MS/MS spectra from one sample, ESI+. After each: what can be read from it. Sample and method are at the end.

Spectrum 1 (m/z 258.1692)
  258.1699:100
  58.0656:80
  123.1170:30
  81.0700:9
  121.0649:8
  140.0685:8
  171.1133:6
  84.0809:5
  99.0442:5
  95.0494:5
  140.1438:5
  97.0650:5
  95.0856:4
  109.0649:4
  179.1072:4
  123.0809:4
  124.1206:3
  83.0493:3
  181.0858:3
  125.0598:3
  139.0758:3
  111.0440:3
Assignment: Best ion formula, uncertain: C13H24NO4+. Confidence 0.76. RT 0.9 min.
Ranked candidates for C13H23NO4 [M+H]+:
  4-oxo-4-(2,2,6,6-tetramethylpiperidin-4-yl)oxybutanoic acid, CC1(C)CC(OC(=O)CCC(=O)O)CC(C)(C)N1 (0.15)
  COC(=O)CC(=O)OC1CC(C)(C)NC(C)(C)C1 (0.03)
  other (0.82)
Annotated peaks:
  258.1699 C13H24NO4+ (precursor)
  179.1072 C11H15O2+
  140.1438 C9H18N+
  123.1170 C9H15+
  121.0649 C8H9O+
  109.0649 C7H9O+
  99.0442 C5H7O2+
  97.0650 C6H9O+
  95.0856 C7H11+
  95.0494 C6H7O+
  84.0809 C5H10N+
  81.0700 C6H9+
  58.0656 C3H8N+

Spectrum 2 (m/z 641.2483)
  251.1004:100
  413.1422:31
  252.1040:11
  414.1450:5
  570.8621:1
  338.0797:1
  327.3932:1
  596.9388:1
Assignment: Unassigned. RT 0.8 min.

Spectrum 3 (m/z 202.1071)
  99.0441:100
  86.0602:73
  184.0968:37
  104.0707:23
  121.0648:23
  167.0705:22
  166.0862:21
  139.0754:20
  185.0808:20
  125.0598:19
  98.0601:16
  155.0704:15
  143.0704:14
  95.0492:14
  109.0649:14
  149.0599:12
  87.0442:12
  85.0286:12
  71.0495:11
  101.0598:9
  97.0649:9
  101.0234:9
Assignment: Ion formula C9H16NO4+; adduct and structure open. Confidence 1.00. RT 0.7 min.
Annotated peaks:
  185.0808 C9H13O4+
  184.0968 C9H14NO3+
  167.0705 C9H11O3+
  166.0862 C9H12NO2+
  155.0704 C8H11O3+
  149.0599 C9H9O2+
  143.0704 C7H11O3+
  139.0754 C8H11O2+
  125.0598 C7H9O2+
  121.0648 C8H9O+
  109.0649 C7H9O+
  104.0707 C4H10NO2+
  101.0598 C5H9O2+
  101.0234 C4H5O3+
  99.0441 C5H7O2+
  98.0601 C5H8NO+
  97.0649 C6H9O+
  95.0492 C6H7O+
  87.0442 C4H7O2+
  86.0602 C4H8NO+
  85.0286 C4H5O2+
  71.0495 C4H7O+

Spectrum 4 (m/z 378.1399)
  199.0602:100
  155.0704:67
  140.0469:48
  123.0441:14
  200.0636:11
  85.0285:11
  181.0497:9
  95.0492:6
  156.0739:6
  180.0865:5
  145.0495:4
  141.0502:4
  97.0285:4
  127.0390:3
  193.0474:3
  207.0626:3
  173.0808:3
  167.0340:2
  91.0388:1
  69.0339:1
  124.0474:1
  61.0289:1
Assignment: Glucosyringic acid, COc1cc(C(=O)O)cc(OC)c1OC1OC(CO)C(O)C(O)C1O or a close isomer (C15H20O10, [M+NH4]+). Class: Tannins. Confidence 0.94. RT 0.9 min.
Ranked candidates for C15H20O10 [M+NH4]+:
  Glucosyringic acid, COc1cc(C(=O)O)cc(OC)c1OC1OC(CO)C(O)C(O)C1O (0.40)
  Benzoic acid + 1O, 2MeO, O-Hex, COc1cc(C(=O)OC2OC(CO)C(O)C(O)C2O)cc(OC)c1O (0.12)
  other (0.48)
Annotated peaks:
  199.0602 C9H11O5+
  181.0497 C9H9O4+
  180.0865 C6H14NO5+
  155.0704 C8H11O3+
  145.0495 C6H9O4+
  140.0469 C7H8O3+•
  123.0441 C7H7O2+
  95.0492 C6H7O+
  85.0285 C4H5O2+

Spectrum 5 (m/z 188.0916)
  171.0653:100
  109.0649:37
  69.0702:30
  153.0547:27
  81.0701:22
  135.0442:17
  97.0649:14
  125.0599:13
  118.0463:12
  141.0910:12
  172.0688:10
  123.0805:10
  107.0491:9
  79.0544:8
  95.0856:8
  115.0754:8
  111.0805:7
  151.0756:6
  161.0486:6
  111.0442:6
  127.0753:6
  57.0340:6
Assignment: Likely formula C8H10O4 ([M+NH4]+, ion C8H14NO4+). Confidence 0.96. RT 1.0 min.
Annotated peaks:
  171.0653 C8H11O4+
  153.0547 C8H9O3+
  135.0442 C8H7O2+
  127.0753 C7H11O2+
  125.0599 C7H9O2+
  115.0754 C6H11O2+
  111.0805 C7H11O+
  111.0442 C6H7O2+
  109.0649 C7H9O+
  107.0491 C7H7O+
  97.0649 C6H9O+
  95.0856 C7H11+
  81.0701 C6H9+
  79.0544 C6H7+
  69.0702 C5H9+
  57.0340 C3H5O+

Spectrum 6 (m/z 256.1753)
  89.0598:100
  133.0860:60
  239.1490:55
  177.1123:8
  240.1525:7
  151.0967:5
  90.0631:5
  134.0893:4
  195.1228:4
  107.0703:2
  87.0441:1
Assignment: pentaethylene glycol, OCCOCCOCCOCCOCCO; C10H22O6, [M+NH4]+. No standard was run. Confidence 0.91. RT 1.0 min.
Ranked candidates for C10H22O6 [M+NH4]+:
  pentaethylene glycol, OCCOCCOCCOCCOCCO (0.91)
  other (0.09)
Annotated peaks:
  239.1490 C10H23O6+
  177.1123 C8H17O4+ (*CCOCCOCCOCCO)
  151.0967 C6H15O4+ (*OCCOCCOCCO)
  133.0860 C6H13O3+ (*CCOCCOCCO)
  89.0598 C4H9O2+ (*CCOCCO)

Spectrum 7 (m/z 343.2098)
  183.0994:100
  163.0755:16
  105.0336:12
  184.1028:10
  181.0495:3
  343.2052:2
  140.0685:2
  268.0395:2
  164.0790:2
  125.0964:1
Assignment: Ion formula C16H32NaO6+; adduct and structure open. Confidence 0.97. RT 0.9 min.
Annotated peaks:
  183.0994 C8H16NaO3+
  163.0755 C10H11O2+
  105.0336 C7H5O+

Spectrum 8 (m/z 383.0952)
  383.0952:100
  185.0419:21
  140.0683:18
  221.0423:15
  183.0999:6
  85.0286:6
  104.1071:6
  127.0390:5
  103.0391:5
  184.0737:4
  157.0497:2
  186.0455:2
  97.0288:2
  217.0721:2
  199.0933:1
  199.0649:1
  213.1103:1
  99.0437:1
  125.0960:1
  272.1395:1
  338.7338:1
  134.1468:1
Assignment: Likely formula C15H20O10 ([M+Na]+, ion C15H20NaO10+). Confidence 0.94. RT 0.9 min.
Ranked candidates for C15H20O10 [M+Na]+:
  Glucosyringic acid, COc1cc(C(=O)O)cc(OC)c1OC1OC(CO)C(O)C(O)C1O (0.06)
  Benzoic acid + 1O, 2MeO, O-Hex, COc1cc(C(=O)OC2OC(CO)C(O)C(O)C2O)cc(OC)c1O (0.04)
  other (0.90)
Annotated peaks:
  383.0952 C15H20NaO10+ (precursor)
  221.0423 C9H10NaO5+
  199.0933 C8H16NaO4+
  185.0419 C6H10NaO5+
  184.0737 C9H12O4+•
  183.0999 C8H16NaO3+
  157.0497 C7H9O4+
  127.0390 C6H7O3+
  103.0391 C4H7O3+
  99.0437 C5H7O2+
  97.0288 C5H5O2+
  85.0286 C4H5O2+

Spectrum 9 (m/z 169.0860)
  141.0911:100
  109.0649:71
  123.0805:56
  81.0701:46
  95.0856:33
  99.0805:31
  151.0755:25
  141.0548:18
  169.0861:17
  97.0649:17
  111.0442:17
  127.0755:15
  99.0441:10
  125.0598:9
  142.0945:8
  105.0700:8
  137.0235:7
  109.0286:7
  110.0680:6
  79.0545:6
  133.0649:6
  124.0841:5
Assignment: Ion formula C9H13O3+; adduct and structure open. Confidence 1.00. RT 0.8 min.
Annotated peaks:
  169.0861 C9H13O3+ (precursor)
  151.0755 C9H11O2+
  141.0911 C8H13O2+
  141.0548 C7H9O3+
  133.0649 C9H9O+
  127.0755 C7H11O2+
  125.0598 C7H9O2+
  111.0442 C6H7O2+
  109.0649 C7H9O+
  109.0286 C6H5O2+
  105.0700 C8H9+
  99.0805 C6H11O+
  99.0441 C5H7O2+
  97.0649 C6H9O+
  95.0856 C7H11+
  81.0701 C6H9+
  79.0545 C6H7+

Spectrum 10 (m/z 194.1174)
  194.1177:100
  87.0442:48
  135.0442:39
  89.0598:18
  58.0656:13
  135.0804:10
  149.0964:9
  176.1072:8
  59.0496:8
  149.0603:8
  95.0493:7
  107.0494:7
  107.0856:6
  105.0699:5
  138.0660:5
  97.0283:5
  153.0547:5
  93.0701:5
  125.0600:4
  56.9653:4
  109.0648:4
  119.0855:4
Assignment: Ion formula C11H16NO2+; adduct and structure open. Confidence 0.99. RT 0.7 min.
Annotated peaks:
  194.1177 C11H16NO2+ (precursor)
  176.1072 C11H14NO+
  149.0964 C10H13O+
  149.0603 C9H9O2+
  135.0804 C9H11O+
  135.0442 C8H7O2+
  125.0600 C7H9O2+
  119.0855 C9H11+
  109.0648 C7H9O+
  107.0856 C8H11+
  107.0494 C7H7O+
  105.0699 C8H9+
  97.0283 C5H5O2+
  95.0493 C6H7O+
  93.0701 C7H9+
  87.0442 C4H7O2+
  59.0496 C3H7O+

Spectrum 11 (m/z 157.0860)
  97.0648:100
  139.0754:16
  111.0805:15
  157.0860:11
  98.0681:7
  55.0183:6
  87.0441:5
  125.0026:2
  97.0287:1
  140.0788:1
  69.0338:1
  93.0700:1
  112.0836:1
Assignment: Ion formula C8H13O3+; adduct and structure open. Confidence 1.00. RT 0.7 min.
Annotated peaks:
  157.0860 C8H13O3+ (precursor)
  139.0754 C8H11O2+
  111.0805 C7H11O+
  97.0648 C6H9O+
  87.0441 C4H7O2+
  55.0183 C3H3O+

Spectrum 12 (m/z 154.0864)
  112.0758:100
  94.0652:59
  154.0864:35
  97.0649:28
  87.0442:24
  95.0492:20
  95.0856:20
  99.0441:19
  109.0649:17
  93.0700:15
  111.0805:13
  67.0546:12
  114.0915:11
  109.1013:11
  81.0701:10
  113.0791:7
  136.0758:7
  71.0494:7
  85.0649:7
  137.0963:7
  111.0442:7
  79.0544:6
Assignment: Ion formula C8H12NO2+; adduct and structure open. Confidence 0.99. RT 1.0 min.
Annotated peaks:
  154.0864 C8H12NO2+ (precursor)
  136.0758 C8H10NO+
  112.0758 C6H10NO+
  111.0805 C7H11O+
  111.0442 C6H7O2+
  109.0649 C7H9O+
  99.0441 C5H7O2+
  97.0649 C6H9O+
  95.0856 C7H11+
  95.0492 C6H7O+
  94.0652 C6H8N+
  93.0700 C7H9+
  87.0442 C4H7O2+
  85.0649 C5H9O+
  81.0701 C6H9+
  79.0544 C6H7+
  71.0494 C4H7O+
  67.0546 C5H7+

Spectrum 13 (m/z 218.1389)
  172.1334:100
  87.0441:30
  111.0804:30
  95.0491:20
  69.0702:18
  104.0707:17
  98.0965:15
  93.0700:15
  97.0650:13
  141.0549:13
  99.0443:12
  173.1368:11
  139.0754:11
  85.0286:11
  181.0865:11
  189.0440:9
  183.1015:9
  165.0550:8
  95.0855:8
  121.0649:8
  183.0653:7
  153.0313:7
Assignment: Ion formula C10H20NO4+; adduct and structure open. Class: Carboxylic acids and derivatives. Confidence 1.00. RT 0.8 min.
Annotated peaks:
  183.1015 C10H15O3+
  172.1334 C9H18NO2+
  141.0549 C7H9O3+
  139.0754 C8H11O2+
  121.0649 C8H9O+
  111.0804 C7H11O+
  104.0707 C4H10NO2+
  99.0443 C5H7O2+
  98.0965 C6H12N+
  97.0650 C6H9O+
  95.0855 C7H11+
  95.0491 C6H7O+
  93.0700 C7H9+
  87.0441 C4H7O2+
  85.0286 C4H5O2+
  69.0702 C5H9+

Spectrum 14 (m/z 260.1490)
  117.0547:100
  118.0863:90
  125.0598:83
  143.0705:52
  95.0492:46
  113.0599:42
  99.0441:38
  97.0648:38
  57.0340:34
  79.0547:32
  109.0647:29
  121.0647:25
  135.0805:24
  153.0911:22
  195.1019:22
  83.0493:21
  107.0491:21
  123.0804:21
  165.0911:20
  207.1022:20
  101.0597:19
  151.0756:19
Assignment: Best ion formula, uncertain: C12H22NO5+. Confidence 0.83. RT 0.8 min.
Annotated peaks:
  207.1022 C12H15O3+
  195.1019 C11H15O3+
  165.0911 C10H13O2+
  153.0911 C9H13O2+
  151.0756 C9H11O2+
  143.0705 C7H11O3+
  135.0805 C9H11O+
  125.0598 C7H9O2+
  121.0647 C8H9O+
  117.0547 C5H9O3+
  113.0599 C6H9O2+
  109.0647 C7H9O+
  107.0491 C7H7O+
  101.0597 C5H9O2+
  99.0441 C5H7O2+
  97.0648 C6H9O+
  95.0492 C6H7O+
  83.0493 C5H7O+
  79.0547 C6H7+
  57.0340 C3H5O+

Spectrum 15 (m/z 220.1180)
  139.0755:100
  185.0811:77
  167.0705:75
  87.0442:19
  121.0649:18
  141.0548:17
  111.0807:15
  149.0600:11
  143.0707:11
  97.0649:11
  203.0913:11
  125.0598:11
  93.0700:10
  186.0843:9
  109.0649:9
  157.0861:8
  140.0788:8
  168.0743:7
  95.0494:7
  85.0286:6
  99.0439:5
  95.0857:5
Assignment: Ion formula C9H18NO5+; adduct and structure open. Confidence 1.00. RT 0.7 min.
Annotated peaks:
  203.0913 C9H15O5+
  185.0811 C9H13O4+
  167.0705 C9H11O3+
  157.0861 C8H13O3+
  149.0600 C9H9O2+
  143.0707 C7H11O3+
  141.0548 C7H9O3+
  139.0755 C8H11O2+
  125.0598 C7H9O2+
  121.0649 C8H9O+
  111.0807 C7H11O+
  109.0649 C7H9O+
  99.0439 C5H7O2+
  97.0649 C6H9O+
  95.0857 C7H11+
  95.0494 C6H7O+
  93.0700 C7H9+
  87.0442 C4H7O2+
  85.0286 C4H5O2+

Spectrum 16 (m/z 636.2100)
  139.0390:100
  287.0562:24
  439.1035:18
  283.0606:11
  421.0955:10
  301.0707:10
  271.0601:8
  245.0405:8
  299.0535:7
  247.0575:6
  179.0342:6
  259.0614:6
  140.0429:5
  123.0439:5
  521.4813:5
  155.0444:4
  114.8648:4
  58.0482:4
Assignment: Unknown. RT 0.8 min.

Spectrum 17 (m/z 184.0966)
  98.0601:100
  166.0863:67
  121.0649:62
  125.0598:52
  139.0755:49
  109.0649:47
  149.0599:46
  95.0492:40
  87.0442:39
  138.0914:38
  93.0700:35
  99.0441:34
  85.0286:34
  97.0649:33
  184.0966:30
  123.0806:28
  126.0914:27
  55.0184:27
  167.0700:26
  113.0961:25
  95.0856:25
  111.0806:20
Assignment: Ion formula C9H14NO3+; adduct and structure open. Confidence 1.00. RT 0.7 min.
Annotated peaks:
  184.0966 C9H14NO3+ (precursor)
  167.0700 C9H11O3+
  166.0863 C9H12NO2+
  149.0599 C9H9O2+
  139.0755 C8H11O2+
  138.0914 C8H12NO+
  126.0914 C7H12NO+
  125.0598 C7H9O2+
  121.0649 C8H9O+
  113.0961 C7H13O+
  111.0806 C7H11O+
  109.0649 C7H9O+
  99.0441 C5H7O2+
  98.0601 C5H8NO+
  97.0649 C6H9O+
  95.0856 C7H11+
  95.0492 C6H7O+
  93.0700 C7H9+
  87.0442 C4H7O2+
  85.0286 C4H5O2+
  55.0184 C3H3O+

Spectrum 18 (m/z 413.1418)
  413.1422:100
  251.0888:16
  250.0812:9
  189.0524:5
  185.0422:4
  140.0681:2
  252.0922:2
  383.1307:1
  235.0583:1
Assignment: Likely formula C17H26O10 ([M+Na]+, ion C17H26NaO10+). Confidence 0.99. RT 0.8 min.
Ranked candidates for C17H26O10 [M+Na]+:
  COc1cc(CC(O)CO)cc(OC)c1OC1OC(CO)C(O)C(O)C1O (0.48)
  other (0.52)
Annotated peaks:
  413.1422 C17H26NaO10+ (precursor)
  383.1307 C16H24NaO9+
  251.0888 C11H16NaO5+
  250.0812 C11H15NaO5+•
  235.0583 C10H12NaO5+
  189.0524 C9H10NaO3+
  185.0422 C6H10NaO5+

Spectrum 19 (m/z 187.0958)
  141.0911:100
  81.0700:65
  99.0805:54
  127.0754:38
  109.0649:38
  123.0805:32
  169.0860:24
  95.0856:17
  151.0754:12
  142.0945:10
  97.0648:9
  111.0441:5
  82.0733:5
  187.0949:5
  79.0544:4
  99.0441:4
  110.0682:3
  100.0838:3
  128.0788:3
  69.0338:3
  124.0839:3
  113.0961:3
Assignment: Ion formula C9H15O4+; adduct and structure open. Confidence 1.00. RT 0.8 min.
Annotated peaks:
  187.0949 C9H15O4+ (precursor)
  169.0860 C9H13O3+
  151.0754 C9H11O2+
  141.0911 C8H13O2+
  127.0754 C7H11O2+
  111.0441 C6H7O2+
  109.0649 C7H9O+
  99.0805 C6H11O+
  97.0648 C6H9O+
  95.0856 C7H11+
  81.0700 C6H9+

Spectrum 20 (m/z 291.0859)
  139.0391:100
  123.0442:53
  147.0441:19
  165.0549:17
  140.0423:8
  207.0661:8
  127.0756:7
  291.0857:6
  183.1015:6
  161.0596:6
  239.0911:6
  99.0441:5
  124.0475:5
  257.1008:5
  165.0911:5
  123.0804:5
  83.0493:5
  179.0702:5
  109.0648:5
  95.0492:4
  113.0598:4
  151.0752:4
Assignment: Level 3: C15H14O6 | [M+H]+ | epicatechin or isomer | Oc1cc(O)c2c(c1)OC(c1ccc(O)c(O)c1)C(O)C2 Ambiguous: 3`,4,4`,5,7-Pentahydroxyflavan (Oc1cc(O)c2c(c1)OC(c1ccc(O)c(O)c1)CC2O) fits too. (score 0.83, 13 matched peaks). RT 0.8 min.
Annotated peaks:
  291.0857 C15H15O6+ (precursor)
  207.0661 C11H11O4+
  179.0702 C10H11O3+
  165.0549 C9H9O3+
  161.0596 C10H9O2+
  147.0441 C9H7O2+
  139.0391 C7H7O3+
  123.0442 C7H7O2+
  95.0492 C6H7O+

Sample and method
Species: Homo sapiens
Mass spectrometer: Q Exactive
Sample metadata: time: day 5; material: oral cavity swab; extract: ethanol-water (9:1); method: C18 reverse phase, positive ESI, Q Exactive
Repository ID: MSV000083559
